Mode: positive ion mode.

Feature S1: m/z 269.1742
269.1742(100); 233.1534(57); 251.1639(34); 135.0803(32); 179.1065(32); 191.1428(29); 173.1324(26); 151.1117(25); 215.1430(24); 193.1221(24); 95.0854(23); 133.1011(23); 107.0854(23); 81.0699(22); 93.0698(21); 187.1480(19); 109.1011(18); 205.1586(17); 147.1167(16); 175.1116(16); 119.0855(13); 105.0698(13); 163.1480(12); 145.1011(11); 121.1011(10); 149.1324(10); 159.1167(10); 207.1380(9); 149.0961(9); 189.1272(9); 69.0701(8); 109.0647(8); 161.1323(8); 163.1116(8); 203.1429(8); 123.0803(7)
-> Composition C15H25O4+; not identified further. (p = 1.00). Retention time: 2.3 min.
Annotated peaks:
  69.0701 = C5H9+
  81.0699 = C6H9+
  93.0698 = C7H9+
  95.0854 = C7H11+
  105.0698 = C8H9+
  107.0854 = C8H11+
  109.0647 = C7H9O+
  109.1011 = C8H13+
  119.0855 = C9H11+
  121.1011 = C9H13+
  123.0803 = C8H11O+
  133.1011 = C10H13+
  135.0803 = C9H11O+
  145.1011 = C11H13+
  147.1167 = C11H15+
  149.0961 = C10H13O+
  149.1324 = C11H17+
  151.1117 = C10H15O+
  159.1167 = C12H15+
  161.1323 = C12H17+
  163.1116 = C11H15O+
  163.1480 = C12H19+
  173.1324 = C13H17+
  175.1116 = C12H15O+
  179.1065 = C11H15O2+
  187.1480 = C14H19+
  189.1272 = C13H17O+
  191.1428 = C13H19O+
  193.1221 = C12H17O2+
  203.1429 = C14H19O+
  205.1586 = C14H21O+
  207.1380 = C13H19O2+
  215.1430 = C15H19O+
  233.1534 = C15H21O2+
  251.1639 = C15H23O3+
  269.1742 = precursor

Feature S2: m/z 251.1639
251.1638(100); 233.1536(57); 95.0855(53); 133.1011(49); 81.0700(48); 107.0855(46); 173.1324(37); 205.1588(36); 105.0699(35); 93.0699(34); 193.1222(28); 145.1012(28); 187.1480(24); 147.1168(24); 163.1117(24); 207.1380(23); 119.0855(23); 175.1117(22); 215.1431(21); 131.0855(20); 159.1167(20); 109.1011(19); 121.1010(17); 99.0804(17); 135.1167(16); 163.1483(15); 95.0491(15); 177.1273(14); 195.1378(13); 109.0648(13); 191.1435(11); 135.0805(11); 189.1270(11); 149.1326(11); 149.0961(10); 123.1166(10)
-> Composition C15H23O3+; not identified further. (p = 1.00). Retention time: 2.3 min.
Annotated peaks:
  81.0700 = C6H9+
  93.0699 = C7H9+
  95.0491 = C6H7O+
  95.0855 = C7H11+
  99.0804 = C6H11O+
  105.0699 = C8H9+
  107.0855 = C8H11+
  109.0648 = C7H9O+
  109.1011 = C8H13+
  119.0855 = C9H11+
  121.1010 = C9H13+
  123.1166 = C9H15+
  131.0855 = C10H11+
  133.1011 = C10H13+
  135.0805 = C9H11O+
  135.1167 = C10H15+
  145.1012 = C11H13+
  147.1168 = C11H15+
  149.0961 = C10H13O+
  149.1326 = C11H17+
  159.1167 = C12H15+
  163.1117 = C11H15O+
  163.1483 = C12H19+
  173.1324 = C13H17+
  175.1117 = C12H15O+
  177.1273 = C12H17O+
  187.1480 = C14H19+
  189.1270 = C13H17O+
  191.1435 = C13H19O+
  193.1222 = C12H17O2+
  195.1378 = C12H19O2+
  205.1588 = C14H21O+
  207.1380 = C13H19O2+
  215.1431 = C15H19O+
  233.1536 = C15H21O2+
  251.1638 = precursor

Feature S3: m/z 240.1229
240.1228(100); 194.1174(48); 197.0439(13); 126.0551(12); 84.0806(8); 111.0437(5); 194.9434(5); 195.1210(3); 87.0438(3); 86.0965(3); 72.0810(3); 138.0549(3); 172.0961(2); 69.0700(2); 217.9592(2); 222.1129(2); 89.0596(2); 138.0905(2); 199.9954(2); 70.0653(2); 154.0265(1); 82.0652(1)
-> Likely formula C12H17NO4 ([M+H]+, ion C12H18NO4+). Class: Carboxylic acids and derivatives. (p = 0.98). Retention time: 2.4 min.
Annotated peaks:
  69.0700 = C5H9+
  72.0810 = C4H10N+
  84.0806 = C5H10N+
  86.0965 = C5H12N+
  87.0438 = C4H7O2+
  111.0437 = C6H7O2+
  126.0551 = C6H8NO2+
  138.0549 = C7H8NO2+
  172.0961 = C8H14NO3+
  194.1174 = C11H16NO2+
  240.1228 = precursor

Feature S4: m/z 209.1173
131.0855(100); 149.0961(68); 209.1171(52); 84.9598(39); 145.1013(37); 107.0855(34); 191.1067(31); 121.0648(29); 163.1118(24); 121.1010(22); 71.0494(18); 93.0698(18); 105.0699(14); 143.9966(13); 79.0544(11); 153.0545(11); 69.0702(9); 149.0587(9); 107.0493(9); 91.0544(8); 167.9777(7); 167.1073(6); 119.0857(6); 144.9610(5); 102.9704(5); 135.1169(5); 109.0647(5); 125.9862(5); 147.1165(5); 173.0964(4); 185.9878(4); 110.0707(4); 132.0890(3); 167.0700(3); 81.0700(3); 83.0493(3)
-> Composition C12H17O3+; not identified further. (p = 1.00). Retention time: 2.5 min.
Annotated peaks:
  69.0702 = C5H9+
  71.0494 = C4H7O+
  79.0544 = C6H7+
  91.0544 = C7H7+
  93.0698 = C7H9+
  105.0699 = C8H9+
  107.0493 = C7H7O+
  107.0855 = C8H11+
  109.0647 = C7H9O+
  119.0857 = C9H11+
  121.0648 = C8H9O+
  121.1010 = C9H13+
  131.0855 = C10H11+
  135.1169 = C10H15+
  145.1013 = C11H13+
  147.1165 = C11H15+
  149.0961 = C10H13O+
  153.0545 = C8H9O3+
  163.1118 = C11H15O+
  167.1073 = C10H15O2+
  173.0964 = C12H13O+
  191.1067 = C12H15O2+
  209.1171 = precursor

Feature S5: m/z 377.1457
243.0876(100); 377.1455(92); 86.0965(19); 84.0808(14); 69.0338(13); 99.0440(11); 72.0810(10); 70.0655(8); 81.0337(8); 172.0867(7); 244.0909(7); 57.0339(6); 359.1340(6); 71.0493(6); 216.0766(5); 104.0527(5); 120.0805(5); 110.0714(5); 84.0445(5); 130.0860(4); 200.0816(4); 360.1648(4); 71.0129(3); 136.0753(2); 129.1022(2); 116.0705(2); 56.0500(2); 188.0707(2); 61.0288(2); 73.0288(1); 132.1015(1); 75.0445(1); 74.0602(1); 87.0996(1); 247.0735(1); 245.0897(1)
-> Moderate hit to Riboflavin, Cc1cc2nc3c(O)nc(=O)nc-3n(CC(O)C(O)C(O)CO)c2cc1C; C17H20N4O6 as [M+H]+. The formula is firmer than the structure. (Organoheterocyclic compounds > Pteridines and derivatives). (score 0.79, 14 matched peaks). Retention time: 2.5 min.
Annotated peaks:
  57.0339 = C3H5O+
  61.0288 = C2H5O2+
  69.0338 = C4H5O+
  71.0129 = C3H3O2+
  71.0493 = C4H7O+
  73.0288 = C3H5O2+
  75.0445 = C3H7O2+
  81.0337 = C5H5O+
  99.0440 = C5H7O2+
  172.0867 = C10H10N3+
  200.0816 = C11H10N3O+
  216.0766 = C11H10N3O2+
  243.0876 = C12H11N4O2+
  359.1340 = C17H19N4O5+
  377.1455 = precursor

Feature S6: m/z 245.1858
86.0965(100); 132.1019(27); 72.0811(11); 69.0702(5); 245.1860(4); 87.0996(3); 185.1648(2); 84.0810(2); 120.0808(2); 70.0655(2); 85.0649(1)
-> H-Leu-Ile-OH, C12H24N2O3, [M+H]+, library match (level 2). SMILES CCC(C)C(NC(=O)C(N)CC(C)C)C(=O)O No standard was run, so an isomer is possible. Class: Carboxylic acids and derivatives. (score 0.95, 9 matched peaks). Retention time: 2.6 min.
Annotated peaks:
  69.0702 = C5H9+
  70.0655 = C4H8N+
  72.0811 = C4H10N+
  84.0810 = C5H10N+
  86.0965 = C5H12N+
  120.0808 = C8H10N+
  132.1019 = C6H14NO2+
  185.1648 = C10H21N2O+
  245.1860 = precursor

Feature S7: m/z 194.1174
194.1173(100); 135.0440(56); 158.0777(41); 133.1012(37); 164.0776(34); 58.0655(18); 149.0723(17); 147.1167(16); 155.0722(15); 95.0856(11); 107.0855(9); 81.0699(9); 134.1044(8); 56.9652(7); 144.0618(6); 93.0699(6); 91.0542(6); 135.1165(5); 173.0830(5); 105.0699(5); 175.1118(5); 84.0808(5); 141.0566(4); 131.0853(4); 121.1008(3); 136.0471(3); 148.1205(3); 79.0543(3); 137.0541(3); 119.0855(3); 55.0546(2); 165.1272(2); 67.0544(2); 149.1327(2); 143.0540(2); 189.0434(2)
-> Composition C11H16NO2+; not identified further. (p = 0.99). Retention time: 2.6 min.
Annotated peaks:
  55.0546 = C4H7+
  58.0655 = C3H8N+
  79.0543 = C6H7+
  81.0699 = C6H9+
  84.0808 = C5H10N+
  91.0542 = C7H7+
  93.0699 = C7H9+
  95.0856 = C7H11+
  105.0699 = C8H9+
  107.0855 = C8H11+
  119.0855 = C9H11+
  121.1008 = C9H13+
  131.0853 = C10H11+
  133.1012 = C10H13+
  135.0440 = C8H7O2+
  135.1165 = C10H15+
  194.1173 = precursor

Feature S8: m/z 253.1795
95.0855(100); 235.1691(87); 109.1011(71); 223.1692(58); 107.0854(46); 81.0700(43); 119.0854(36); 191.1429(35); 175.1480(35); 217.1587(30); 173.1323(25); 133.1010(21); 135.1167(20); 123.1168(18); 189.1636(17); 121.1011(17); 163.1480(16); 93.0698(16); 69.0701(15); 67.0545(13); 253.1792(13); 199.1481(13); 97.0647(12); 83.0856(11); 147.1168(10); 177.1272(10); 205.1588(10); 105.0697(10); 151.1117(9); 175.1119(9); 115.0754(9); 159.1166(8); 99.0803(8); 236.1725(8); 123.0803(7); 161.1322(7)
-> Likely formula C15H24O3 ([M+H]+, ion C15H25O3+). (p = 0.88). Retention time: 2.6 min.
Annotated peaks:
  67.0545 = C5H7+
  69.0701 = C5H9+
  81.0700 = C6H9+
  83.0856 = C6H11+
  93.0698 = C7H9+
  95.0855 = C7H11+
  97.0647 = C6H9O+
  99.0803 = C6H11O+
  105.0697 = C8H9+
  107.0854 = C8H11+
  109.1011 = C8H13+
  115.0754 = C6H11O2+
  119.0854 = C9H11+
  121.1011 = C9H13+
  123.0803 = C8H11O+
  123.1168 = C9H15+
  133.1010 = C10H13+
  135.1167 = C10H15+
  147.1168 = C11H15+
  151.1117 = C10H15O+
  159.1166 = C12H15+
  161.1322 = C12H17+
  163.1480 = C12H19+
  173.1323 = C13H17+
  175.1119 = C12H15O+
  175.1480 = C13H19+
  177.1272 = C12H17O+
  189.1636 = C14H21+
  191.1429 = C13H19O+
  199.1481 = C15H19+
  205.1588 = C14H21O+
  217.1587 = C15H21O+
  223.1692 = C14H23O2+
  235.1691 = C15H23O2+
  253.1792 = precursor

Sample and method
Species: Mus musculus
MS platform: Q Exactive
Preparation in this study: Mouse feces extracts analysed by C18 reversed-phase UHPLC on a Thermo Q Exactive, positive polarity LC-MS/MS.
Sample metadata: genotype: wild type; material: feces; medium: normal chow diet
Project: SEED - Fpr1
